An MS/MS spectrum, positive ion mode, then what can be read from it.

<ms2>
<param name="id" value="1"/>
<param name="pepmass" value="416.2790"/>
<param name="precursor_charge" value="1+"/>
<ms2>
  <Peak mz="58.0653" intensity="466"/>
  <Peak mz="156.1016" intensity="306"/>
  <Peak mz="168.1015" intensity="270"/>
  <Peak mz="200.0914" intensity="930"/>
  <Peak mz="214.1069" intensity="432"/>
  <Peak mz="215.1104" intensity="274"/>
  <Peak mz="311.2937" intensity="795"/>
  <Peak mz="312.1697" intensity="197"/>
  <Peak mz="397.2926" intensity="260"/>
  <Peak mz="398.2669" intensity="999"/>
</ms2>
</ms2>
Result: Ion C25H38NO4+, likely [M+H]+ of C25H37NO4; structure open. (p = 0.96). Eluted at 547 s.
Peak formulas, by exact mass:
- 58.0653 = C3H8N+
- 156.1016 = C8H14NO2+
- 168.1015 = C9H14NO2+
- 200.0914 = C9H14NO4+
- 214.1069 = C10H16NO4+
- 398.2669 = C25H36NO3+ loss of H2O
Structure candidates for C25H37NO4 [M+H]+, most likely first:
- CC1CC(C)C2C(C=CC(C3(C)OC3C)C2C(=O)C2=C(O)C(C(C)C)N(C)C2=O)C1: 0.21
- not listed: 0.79

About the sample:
Source: Alternaria
Mass spectrometer: Q Exactive
Study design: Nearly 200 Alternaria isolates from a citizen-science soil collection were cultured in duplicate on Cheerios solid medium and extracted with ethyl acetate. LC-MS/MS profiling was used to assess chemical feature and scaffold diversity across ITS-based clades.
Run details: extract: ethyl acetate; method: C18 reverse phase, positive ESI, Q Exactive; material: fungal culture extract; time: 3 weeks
Data set: Chemical and Genetic Fungal Diversity
Accession: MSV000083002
